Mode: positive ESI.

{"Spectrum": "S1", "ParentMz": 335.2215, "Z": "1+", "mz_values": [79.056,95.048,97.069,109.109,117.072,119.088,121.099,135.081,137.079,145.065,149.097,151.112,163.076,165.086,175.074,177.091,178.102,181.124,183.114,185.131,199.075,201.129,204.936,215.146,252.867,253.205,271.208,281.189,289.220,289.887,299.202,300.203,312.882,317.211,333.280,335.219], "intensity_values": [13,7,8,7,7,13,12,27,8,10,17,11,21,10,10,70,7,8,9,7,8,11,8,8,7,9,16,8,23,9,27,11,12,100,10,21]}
The ion is C20H31O4+. It comes off at 390 s.
Peak assignments: m/z 335.219 C20H31O4+ precursor; m/z 317.211 C20H29O3+ (H2O lost); m/z 177.091 C11H13O2+; m/z 163.076 C10H11O2+; m/z 151.112 C10H15O+; m/z 149.097 C10H13O+; m/z 145.065 C10H9O+; m/z 135.081 C9H11O+

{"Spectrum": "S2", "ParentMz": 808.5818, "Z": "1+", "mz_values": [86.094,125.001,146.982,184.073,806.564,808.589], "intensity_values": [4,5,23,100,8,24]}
The ion is C44H84NNaO8P+. Likely class: Glycerophospholipids. This ion alone may not settle the call. It comes off at 823 s.
Peak assignments: m/z 808.589 C44H84NNaO8P+ precursor; m/z 146.982 C2H5NaO4P+

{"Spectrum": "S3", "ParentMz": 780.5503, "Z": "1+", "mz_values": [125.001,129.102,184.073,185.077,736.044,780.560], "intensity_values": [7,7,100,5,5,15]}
The ion is C42H80NNaO8P+. Likely class: Glycerophospholipids. This ion alone may not settle the call. It comes off at 547 s.

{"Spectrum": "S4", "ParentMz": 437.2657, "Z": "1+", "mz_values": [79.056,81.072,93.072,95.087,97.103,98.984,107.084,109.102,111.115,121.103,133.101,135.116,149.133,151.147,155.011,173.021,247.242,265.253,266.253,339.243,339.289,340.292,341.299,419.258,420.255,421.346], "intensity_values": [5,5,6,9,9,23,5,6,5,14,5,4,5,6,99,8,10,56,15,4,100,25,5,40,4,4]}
Ion C21H42O7P+, likely [M+H]+ of C21H41O7P; structure open. Likely class: Glycerophospholipids. It comes off at 535 s.
Peak assignments: m/z 339.289 C21H39O3+ (H3PO4 lost); m/z 265.253 C18H33O+; m/z 247.242 C18H31+; m/z 173.021 C3H10O6P+; m/z 155.011 C3H8O5P+; m/z 151.147 C11H19+; m/z 149.133 C11H17+; m/z 133.101 C10H13+; m/z 109.102 C8H13+; m/z 98.984 H4O4P+

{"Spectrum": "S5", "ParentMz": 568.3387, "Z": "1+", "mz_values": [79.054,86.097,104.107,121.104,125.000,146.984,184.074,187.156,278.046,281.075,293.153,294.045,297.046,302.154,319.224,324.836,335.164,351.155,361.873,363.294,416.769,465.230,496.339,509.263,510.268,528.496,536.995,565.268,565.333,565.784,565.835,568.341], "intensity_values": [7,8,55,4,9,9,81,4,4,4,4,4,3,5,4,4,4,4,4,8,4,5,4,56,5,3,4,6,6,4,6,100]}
The ion is C28H52NNaO7P+. It comes off at 471 s.
Peak assignments: m/z 568.341 C28H52NNaO7P+ precursor; m/z 509.263 C25H43NaO7P+ (C3H9N lost); m/z 496.339 C24H51NO7P+ (C4HNa lost); m/z 351.155 C13H29NaO7P+; m/z 319.224 C18H32NaO3+; m/z 293.153 C20H21O2+; m/z 146.984 C4H4O4P+; m/z 104.107 C5H14NO+; m/z 86.097 C5H12N+; m/z 79.054 C6H7+

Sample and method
Organism: Homo sapiens
Mass spectrometer: maXis 4G
Preparation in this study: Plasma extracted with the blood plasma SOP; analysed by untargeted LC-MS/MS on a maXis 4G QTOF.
Clinical group: healthy
Material: blood plasma
Project: Nobel twin study blood plasma
Keywords: blood, serum, twins, NAFLD, Cirrhosis
Accession: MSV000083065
